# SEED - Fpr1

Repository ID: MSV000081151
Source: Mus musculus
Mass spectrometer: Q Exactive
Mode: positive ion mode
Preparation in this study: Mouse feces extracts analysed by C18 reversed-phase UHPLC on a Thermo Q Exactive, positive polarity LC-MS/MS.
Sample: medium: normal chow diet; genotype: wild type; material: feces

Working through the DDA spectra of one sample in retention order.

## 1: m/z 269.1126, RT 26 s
60.0448(555) [C2H6NO+] 70.0653(79) 84.0808(160) 110.0713(135) 136.0618(333) 136.0756(619) [C8H10NO+] 137.0459(145) 152.0568(411) 165.0546(506) [C9H9O3+] 182.0811(999) [C9H12NO3+ loss of C3H5NO2] 223.1077(373) [C11H15N2O3+ loss of CH2O2] 251.1024(91) [C12H15N2O4+ loss of H2O] 253.1544(78) 269.1129(277) [C12H17N2O5+ precursor]
-> [M+H]+ of C12H16N2O5. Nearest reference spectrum Ser-Tyr, NC(CO)C(=O)NC(Cc1ccc(O)cc1)C(=O)O; the fit is partial, so an isomer is as likely.

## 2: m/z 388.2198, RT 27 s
72.0810(250) [C4H10N+] 84.0444(366) [C4H6NO+] 84.0808(308) [C5H10N+] 86.0965(999) [C5H12N+] 102.0550(206) [C4H8NO2+] 129.0658(220) [C5H9N2O2+] 130.0499(569) [C5H8NO3+] 147.0763(735) [C5H11N2O3+] 148.0604(330) [C5H10NO4+] 196.1443(780) [C10H18N3O+] 197.1283(604) [C10H17N2O2+] 214.1549(323) [C10H20N3O2+] 224.1394(308) [C11H18N3O2+] 242.1499(243) [C11H20N3O3+]
-> Likely formula C16H29N5O6 ([M+H]+, ion C16H30N5O6+). Class: Polypeptides.
Structure candidates for C16H29N5O6 [M+H]+, most likely first: Gln-Leu-Gln, CC(C)CC(NC(=O)C(N)CCC(N)=O)C(=O)NC(CCC(N)=O)C(=O)O: 0.43 | Gln-Ile-Gln, CCC(C)C(NC(=O)C(N)CCC(N)=O)C(=O)NC(CCC(N)=O)C(=O)O: 0.06 | none of these: 0.51

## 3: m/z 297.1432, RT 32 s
84.0808(123) [C5H10N+] 86.0965(47) [C5H12N+] 114.0661(44) 120.0808(114) [C8H10N+] 121.0841(56) 126.0548(67) [C6H8NO2+] 192.1016(516) [C11H14NO2+] 194.1173(75) [C11H16NO2+] 210.1124(100) [C11H16NO3+ loss of C3H5NO2] 234.1117(128) [C13H16NO3+ loss of CH5NO2] 255.1331(109) [C12H19N2O4+ loss of C2H2O] 262.1068(110) [C14H16NO4+ loss of H2O + NH3] 280.1176(118) [C14H18NO5+ loss of NH3] 297.1437(999) [C14H21N2O5+ precursor]
-> Ion formula probably C14H21N2O5+. Another ion of the same compound would help confirm this.

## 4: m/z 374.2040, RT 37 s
83.0606(199) [C4H7N2+] 84.0444(643) [C4H6NO+] 84.0807(219) [C5H10N+] 86.0965(999) [C5H12N+] 130.0862(308) [C6H12NO2+] 132.0768(191) [C4H10N3O2+] 132.1019(323) [C6H14NO2+] 181.0608(249) [C8H9N2O3+] 197.1039(197) [C8H13N4O2+] 225.0986(192) [C9H13N4O3+] 226.0826(448) [C9H12N3O4+] 243.1094(197) [C9H15N4O4+] 294.1444(400) [C14H20N3O4+ loss of CH8N2O2] 356.1929(437) [C15H26N5O5+ loss of H2O]
-> Likely formula C15H27N5O6 ([M+H]+, ion C15H28N5O6+).

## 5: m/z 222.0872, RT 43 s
58.0655(130) [C3H8N+] 70.0653(36) 72.0809(34) 84.0807(137) 86.0964(85) 119.0492(114) [C8H7O+] 120.0808(95) [C8H10N+] 134.0600(999) [C8H8NO+ loss of C2H4N2O2] 163.0387(41) [C9H7O3+ loss of CH5N3] 176.1071(168) 178.1227(117) 199.9964(68) 204.0770(391) [C10H10N3O2+ loss of H2O] 222.0874(952) [C10H12N3O3+ precursor]
-> Likely formula C10H11N3O3 ([M+H]+, ion C10H12N3O3+).

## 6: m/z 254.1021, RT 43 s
60.0448(576) [C2H6NO+] 69.0701(88) [C5H9+] 70.0655(78) [C4H8N+] 84.0808(233) [C5H10N+] 120.0807(855) [C8H10N+] 121.0841(120) 140.0342(999) [C6H6NO3+] 148.1120(280) 166.0861(927) [C9H12NO2+ loss of C3H4O3] 167.0901(158) 175.1226(141) 207.1127(183) 213.9228(142) 254.0990(281)
-> Level 3: related to the [M+H]+ ion of Ser-phe, NC(CO)C(=O)NC(Cc1ccccc1)C(=O)O, with +O -HN (+0.9840 Da). So [M+H]+ of C12H15NO5. Treat the relationship as a lead only.

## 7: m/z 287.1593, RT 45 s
70.0655(116) [C4H8N+] 72.0809(200) [C4H10N+] 84.0808(999) [C5H10N+] 86.0965(279) [C5H12N+] 105.0334(143) [C7H5O+] 116.0704(310) [C5H10NO2+] 129.1023(155) [C6H13N2O+] 130.0863(710) [C6H12NO2+] 143.1181(94) [C7H15N2O+] 144.1020(127) [C7H14NO2+] 147.1127(460) [C6H15N2O2+] 162.0558(55) 223.1443(130) [C12H19N2O2+ loss of CH2O2 + H2O] 251.1388(89) [C13H19N2O3+ loss of 2 H2O]
-> Likely formula C13H22N2O5 ([M+H]+, ion C13H23N2O5+).

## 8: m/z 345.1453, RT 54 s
70.0653(77) 72.0810(122) 84.0443(20) 84.0808(95) 86.0966(112) 116.0705(26) 119.0491(24) [C8H7O+] 136.0757(999) [C8H10NO+] 137.0792(52) 165.0546(42) [C9H9O3+] 171.1493(21) 182.0808(61) [C9H12NO3+] 285.0968(73) 321.9905(25)
-> [M+H]+ of C18H20N2O5. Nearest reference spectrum Tyr-Tyr, NC(Cc1ccc(O)cc1)C(O)=NC(Cc1ccc(O)cc1)C(=O)O; the fit is partial, so an isomer is as likely.

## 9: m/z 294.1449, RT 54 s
70.0654(748) [C4H8N+] 72.0809(313) [C4H10N+] 84.0444(181) [C4H6NO+] 84.0809(594) [C5H10N+] 86.0964(543) [C5H12N+] 112.0869(246) [C5H10N3+] 114.0661(564) [C4H8N3O+] 120.0807(999) [C8H10N+] 129.1022(113) [C6H13N2O+] 130.0862(215) [C6H12NO2+] 166.0859(264) [C9H12NO2+] 177.1019(209) [C10H13N2O+] 182.1285(567) [C9H16N3O+] 276.1328(302)
-> Likely formula C14H19N3O4 ([M+H]+, ion C14H20N3O4+).
Structure candidates for C14H19N3O4 [M+H]+, most likely first: Gln-Phe, NC(=O)CCC(N)C(=O)NC(Cc1ccccc1)C(=O)O: 0.11 | none of these: 0.89

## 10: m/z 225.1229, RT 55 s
70.0652(33) 84.0809(92) [C5H10N+] 136.0754(28) 155.9743(35) 156.9757(69) 161.1073(427) [C10H13N2+ loss of CH2O2 + H2O] 165.0541(29) 178.9575(32) 184.9696(106) 200.9734(31) 201.9734(30) 207.1128(999) [C11H15N2O2+ loss of H2O] 208.1159(62) 225.1232(214) [C11H17N2O3+ precursor]
-> Likely formula C11H16N2O3 ([M+H]+, ion C11H17N2O3+).

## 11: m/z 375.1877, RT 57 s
84.0811(223) [C5H10N+] 86.0965(936) [C5H12N+] 101.0712(213) [C4H9N2O+] 127.0501(809) [C5H7N2O2+] 132.1019(922) [C6H14NO2+] 145.0611(271) [C5H9N2O3+] 151.0391(215) [C8H7O3+] 157.1337(207) [C8H17N2O+] 173.0558(628) [C6H9N2O4+] 179.0341(444) [C9H7O4+] 198.0868(286) [C8H12N3O3+] 203.1390(999) [C9H19N2O3+] 244.0923(625) [C9H14N3O5+] 311.1710(500) [C14H23N4O4+ loss of CH2O2 + H2O]
-> Likely formula C15H26N4O7 ([M+H]+, ion C15H27N4O7+).

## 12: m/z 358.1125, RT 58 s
70.0653(377) [C4H8N+] 72.0811(297) [C4H10N+] 84.0445(210) [C4H6NO+] 84.0807(230) [C5H10N+] 86.0965(980) [C5H12N+] 114.0661(222) 116.0705(261) [C5H10NO2+] 150.0549(258) [C8H8NO2+] 151.0389(576) [C8H7O3+] 178.0494(201) [C9H8NO3+] 179.0337(999) [C9H7O4+] 196.0605(242) [C9H10NO4+] 199.1812(99) 238.0709(208) [C11H12NO5+]
-> The ion is C15H20NO9+.

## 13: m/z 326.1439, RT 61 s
70.0654(622) 84.0808(401) 86.0964(428) 127.0391(339) [C6H7O3+] 129.0181(148) [C5H5O4+] 139.0027(383) 169.0490(256) [C8H9O4+] 195.0798(236) 197.0441(516) [C9H9O5+] 213.1236(352) 215.0545(138) [C9H11O6+] 255.0854(999) [C12H15O6+ loss of H9NO3] 273.0964(771) [C12H17O7+ loss of 2 H2O + NH3] 291.1066(319) [C12H19O8+ loss of H2O + NH3]
-> The ion is C12H24NO9+.

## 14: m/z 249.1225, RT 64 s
84.0810(277) [C5H10N+] 86.0965(727) [C5H12N+] 110.0713(205) 123.0443(276) [C7H7O2+] 144.0809(328) [C10H10N+] 156.0769(209) 158.0965(647) [C11H12N+ loss of C2H5NO3] 172.0759(532) [C11H10NO+ loss of C2H7NO2] 188.0705(221) [C11H10NO2+ loss of C2H7NO] 202.0864(670) [C12H12NO2+ loss of CH5NO] 214.0866(552) [C13H12NO2+ loss of H2O + NH3] 231.1130(239) [C13H15N2O2+ loss of H2O] 232.0966(999) [C13H14NO3+ loss of NH3] 249.1249(307) [C13H17N2O3+ precursor]
-> Likely formula C13H16N2O3 ([M+H]+, ion C13H17N2O3+).
Structure candidates for C13H16N2O3 [M+H]+, most likely first: 2-amino-3-[2-(2-hydroxyethyl)-1H-indol-3-yl]propanoic acid, NC(Cc1c(CCO)[nH]c2ccccc12)C(=O)O: 0.19 | NC(CC12OCCC1Nc1ccccc12)C(=O)O: 0.03 | NC(CC12CCOC1Nc1ccccc12)C(=O)O: 0.03 | none of these: 0.75

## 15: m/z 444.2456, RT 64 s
70.0653(999) [C4H8N+] 84.0809(182) [C5H10N+] 86.0964(99) [C5H12N+] 125.0706(68) [C6H9N2O+] 136.0760(66) [C8H10NO+] 140.0685(84) 147.1129(111) [C6H15N2O2+] 150.0775(70) [C6H8N5+] 167.0821(113) [C8H11N2O2+] 184.1083(94) [C8H14N3O2+] 212.1024(429) [C9H14N3O3+] 215.1390(98) [C10H19N2O3+] 313.1492(192) [C13H21N4O5+] 444.2467(98) [C19H34N5O7+ precursor]
-> Likely formula C19H33N5O7 ([M+H]+, ion C19H34N5O7+).

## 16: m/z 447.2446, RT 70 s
72.0810(609) [C4H10N+] 84.0444(31) 86.0964(999) [C5H12N+] 87.0998(21) 102.0549(96) [C4H8NO2+] 106.0498(54) [C3H8NO3+] 183.1122(26) 197.1280(28) 201.1230(453) [C9H17N2O3+] 215.1389(73) [C10H19N2O3+] 219.1342(305) [C9H19N2O4+] 225.1238(20) 229.1182(598) [C10H17N2O4+] 342.2014(27)
-> Likely formula C19H34N4O8 ([M+H]+, ion C19H35N4O8+).
Structure candidates for C19H34N4O8 [M+H]+, most likely first: CCC(C)C(NC(=O)C(CCC(=O)O)NC(=O)C(N)C(C)C)C(=O)NC(CO)C(=O)O (in silico): 0.16 | none of these: 0.84

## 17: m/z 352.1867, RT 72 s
70.0655(91) [C4H8N+] 72.0809(716) [C4H10N+] 84.0810(229) [C5H10N+] 86.0965(237) [C5H12N+] 116.0702(46) [C5H10NO2+] 120.0807(138) [C8H10N+] 129.1024(43) [C6H13N2O+] 130.0862(73) [C6H12NO2+] 136.0757(244) [C8H10NO+] 143.1178(999) [C7H15N2O+] 165.0549(208) [C9H9O3+] 171.1127(302) [C8H15N2O2+] 182.0809(442) [C9H12NO3+] 190.0205(40)
-> Likely formula C17H25N3O5 ([M+H]+, ion C17H26N3O5+).
Structure candidates for C17H25N3O5 [M+H]+, most likely first: Ala-Val-Tyr, CC(N)C(=O)NC(C(=O)NC(Cc1ccc(O)cc1)C(=O)O)C(C)C: 0.51 | Val-Ala-Tyr, CC(NC(=O)C(N)C(C)C)C(=O)NC(Cc1ccc(O)cc1)C(=O)O: 0.10 | Gly-Leu-Tyr, CC(C)CC(NC(=O)CN)C(=O)NC(Cc1ccc(O)cc1)C(=O)O: 0.08 | none of these: 0.31

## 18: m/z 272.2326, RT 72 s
72.0809(54) [C4H10N+] 84.0808(54) [C5H10N+] 84.9597(48) 86.0965(66) [C5H12N+] 100.0756(999) [C5H10NO+] 142.1225(55) [C8H16NO+] 156.1383(164) [C9H18NO+] 171.1490(65) [C9H19N2O+] 192.9106(78) 212.1763(66) [C11H22N3O+ loss of C3H8O] 213.1596(40) 230.1861(43) [C11H24N3O2+ loss of C3H6] 248.9002(40) 272.2327(785) [C14H30N3O2+ precursor]
-> Likely formula C14H29N3O2 ([M+H]+, ion C14H30N3O2+).
Structure candidates for C14H29N3O2 [M+H]+, most likely first: CCCCC(=O)NCCCCNCCCNC(C)=O (in silico): 0.17 | CCC(C)C(=O)NCCCCNCCCNC(C)=O (in silico): 0.03 | none of these: 0.80

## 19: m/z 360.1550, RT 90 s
70.0655(135) [C4H8N+] 72.0810(388) [C4H10N+] 84.0810(139) [C5H10N+] 86.0965(379) [C5H12N+] 118.0863(217) [C5H12NO2+] 145.0760(229) [C9H9N2+] 154.0651(209) [C11H8N+] 169.0764(210) [C11H9N2+] 171.0916(999) [C11H11N2+] 196.1444(198) [C10H18N3O+] 215.0813(584) [C12H11N2O2+] 217.0975(135) [C12H13N2O2+] 314.1492(246) [C17H20N3O3+ loss of CH2O2] 360.1539(143) [C18H22N3O5+ precursor]
-> Likely formula C18H21N3O5 ([M+H]+, ion C18H22N3O5+).
Structure candidates for C18H21N3O5 [M+H]+, most likely first: CC(C)C(NC(=O)C1Cc2c([nH]c3ccccc23)C(C(=O)O)N1)C(=O)O (in silico): 0.10 | none of these: 0.90

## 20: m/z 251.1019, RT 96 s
84.0807(46) [C5H10N+] 84.9595(58) 86.0963(206) 129.1017(32) 163.0864(54) [C9H11N2O+ loss of C3H4O3] 175.0869(33) [C10H11N2O+ loss of C2H4O3] 200.9186(38) 203.0812(40) [C11H11N2O2+ loss of CH4O2] 205.0973(45) [C11H13N2O2+ loss of CH2O2] 207.0762(330) [C10H11N2O3+ loss of C2H4O] 210.9500(121) 232.9281(104) 233.0920(586) [C12H13N2O3+ loss of H2O] 251.1024(999) [C12H15N2O4+ precursor]
-> The ion is C12H15N2O4+.

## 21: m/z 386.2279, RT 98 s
70.0653(25) 71.0119(10) 83.0606(18) [C4H7N2+] 84.0810(11) 86.0964(49) 95.0602(56) [C5H7N2+] 110.0712(368) [C5H8N3+] 112.0867(26) [C5H10N3+] 156.0767(132) [C6H10N3O2+] 340.2230(232) [C17H30N3O4+ loss of CH2O2] 341.2230(18) 342.2358(18) 386.2283(999) [C18H32N3O6+ precursor]
-> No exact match. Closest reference: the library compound, CCCCCC(C)NC(Cc1cnc[nH]1)C(=O)O ([M+H]+ 254.1863), shifted by +132.0423 (+C5H8O4). Ion C18H32N3O6+, neutral C18H31N3O6.

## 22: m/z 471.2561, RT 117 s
70.0654(999) [C4H8N+] 84.0445(241) [C4H6NO+] 101.0709(486) [C4H9N2O+] 115.0867(155) [C5H11N2O+] 184.1081(145) [C8H14N3O2+] 195.0759(309) [C9H11N2O3+] 197.1288(148) [C10H17N2O2+] 226.1183(248) [C10H16N3O3+] 242.1496(394) [C11H20N3O3+] 243.1332(366) [C11H19N2O4+] 306.1064(208) 323.1343(209) [C14H19N4O5+] 357.2123(294) [C16H29N4O5+] 471.2550(199) [C20H35N6O7+ precursor]
-> Likely formula C20H34N6O7 ([M+H]+, ion C20H35N6O7+).
Structure candidates for C20H34N6O7 [M+H]+, most likely first: CC(C)CC(NC(=O)C(CCC(N)=O)NC(=O)C1CCCN1C(=O)C(N)CC(N)=O)C(=O)O (in silico): 0.09 | CCC(C)C(NC(=O)C(CCC(N)=O)NC(=O)C1CCCN1C(=O)C(N)CC(N)=O)C(=O)O (in silico): 0.04 | none of these: 0.87

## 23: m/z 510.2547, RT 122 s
70.0654(107) [C4H8N+] 84.0444(63) [C4H6NO+] 84.0810(123) [C5H10N+] 86.0965(824) [C5H12N+] 87.0554(66) [C3H7N2O+] 116.0707(87) [C5H10NO2+] 130.0501(532) [C5H8NO3+] 136.0756(228) [C8H10NO+] 147.0766(999) [C5H11N2O3+] 173.2181(61) 190.9716(61) 223.1080(761) [C11H15N2O3+] 251.1029(500) [C12H15N2O4+] 260.1604(484) [C11H22N3O4+]
-> Likely formula C23H35N5O8 ([M+H]+, ion C23H36N5O8+).

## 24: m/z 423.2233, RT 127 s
70.0653(163) [C4H8N+] 72.0809(106) [C4H10N+] 84.0444(89) [C4H6NO+] 84.0808(141) [C5H10N+] 86.0964(999) [C5H12N+] 102.0549(43) [C4H8NO2+] 110.0712(106) [C5H8N3+] 120.0807(96) [C8H10N+] 130.0861(43) [C6H12NO2+] 131.1178(203) [C6H15N2O+] 136.0755(110) [C8H10NO+] 225.1233(96) [C11H17N2O3+] 242.1499(129) [C11H20N3O3+] 292.1288(85) [C14H18N3O4+]
-> Likely formula C20H30N4O6 ([M+H]+, ion C20H31N4O6+). Class: Polypeptides.
Structure candidates for C20H30N4O6 [M+H]+, most likely first: Ile-Gln-Tyr, CCC(C)C(N)C(=O)NC(CCC(N)=O)C(=O)NC(Cc1ccc(O)cc1)C(=O)O: 0.44 | Leu-Gln-Tyr, CC(C)CC(N)C(=O)NC(CCC(N)=O)C(=O)NC(Cc1ccc(O)cc1)C(=O)O: 0.08 | none of these: 0.48

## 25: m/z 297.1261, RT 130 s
70.0654(63) [C4H8N+] 72.0811(29) [C4H10N+] 84.0808(176) [C5H10N+] 86.0965(123) [C5H12N+] 88.0392(29) 96.0444(49) 104.0528(55) [C4H10NS+] 114.0664(30) 120.0807(999) [C8H10N+] 130.0863(46) [C6H12NO2+] 136.0396(50) 150.0582(116) [C5H12NO2S+] 166.0500(53) 232.9283(67)
-> [M+H]+ of C14H20N2O3S. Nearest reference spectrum H-Phe-Met-OH, CSCCC(NC(=O)C(N)Cc1ccccc1)C(=O)O; the fit is partial, so an isomer is as likely.

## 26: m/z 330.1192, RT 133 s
70.0653(100) [C4H8N+] 72.0810(53) [C4H10N+] 84.0808(56) [C5H10N+] 86.0964(158) 105.0572(89) 114.0661(29) 116.0705(30) 130.0861(65) 132.0443(999) [C8H6NO+] 137.0471(54) 216.1131(56) [C12H14N3O+] 244.1077(418) [C13H14N3O2+ loss of C2H2N2O2] 313.0924(32) 330.1191(645) [C15H16N5O4+ precursor]
-> Formula only (level 4): ion C15H16N5O4+; adduct uncertain.

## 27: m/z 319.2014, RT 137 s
70.0654(44) [C4H8N+] 72.0809(64) [C4H10N+] 84.0808(149) [C5H10N+] 86.0964(156) [C5H12N+] 114.0662(52) 116.0706(47) [C5H10NO2+] 120.0809(63) [C8H10N+] 126.0913(27) [C7H12NO+] 130.0862(72) [C6H12NO2+] 148.1120(178) [C10H14N+] 159.1125(31) [C7H15N2O2+] 275.2104(33) [C17H27N2O+ loss of CO2] 277.1906(59) [C16H25N2O2+ loss of C2H2O] 319.2011(999) [C18H27N2O3+ precursor]
-> Ion formula probably C18H27N2O3+.

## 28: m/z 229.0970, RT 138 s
70.0654(92) [C4H8N+] 72.0810(40) 84.0807(125) 86.0963(40) 116.0706(24) 147.1152(20) 159.0911(19) 181.9500(25) 183.0595(30) 183.0915(816) [C12H11N2+ loss of CH2O2] 188.0714(29) 193.1223(24) 206.0769(34) 229.0971(999) [C13H13N2O2+ precursor]
-> Ion formula probably C13H13N2O2+.
Structure candidates for C13H12N2O2 [M+H]+, most likely first: CC1=NC(C(=O)O)Cc2c1[nH]c1ccccc21: 0.32 | none of these: 0.68

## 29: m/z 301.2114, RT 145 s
70.0654(121) [C4H8N+] 72.0810(115) [C4H10N+] 84.0808(530) [C5H10N+] 86.0964(247) [C5H12N+] 126.0909(70) [C7H12NO+] 129.1022(64) [C6H13N2O+] 130.0862(273) [C6H12NO2+] 142.1228(141) [C8H16NO+] 144.1017(55) [C7H14NO2+] 189.1229(51) [C8H17N2O3+] 196.1694(592) [C12H22NO+] 241.1910(226) [C13H25N2O2+ loss of C2H4O2] 259.2010(104) [C13H27N2O3+ loss of C2H2O] 301.2112(999) [C15H29N2O4+ precursor]
-> Likely formula C15H28N2O4 ([M+H]+, ion C15H29N2O4+).
Structure candidates for C15H28N2O4 [M+H]+, most likely first: CCCCCCC(=O)NCCCCC(NC(C)=O)C(=O)O (in silico): 0.15 | CC(=O)CCCCCNCCCCC(NC(C)=O)C(=O)O (in silico): 0.03 | none of these: 0.82

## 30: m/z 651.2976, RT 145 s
70.0655(182) [C4H8N+] 84.0445(116) [C4H6NO+] 84.0809(55) [C5H10N+] 86.0965(346) [C5H12N+] 102.0550(157) [C4H8NO2+] 120.0807(999) [C8H10N+] 133.0607(366) [C4H9N2O3+] 186.0915(73) [C12H12NO+] 197.1281(138) [C10H17N2O2+] 215.1391(197) [C10H19N2O3+] 241.0817(63) [C10H13N2O5+] 249.1231(661) [C13H17N2O3+] 277.1177(680) [C14H17N2O4+] 406.1608(425) [C19H24N3O7+]
-> Likely formula C29H42N6O11 ([M+H]+, ion C29H43N6O11+). Class: Carboxylic acids and derivatives.
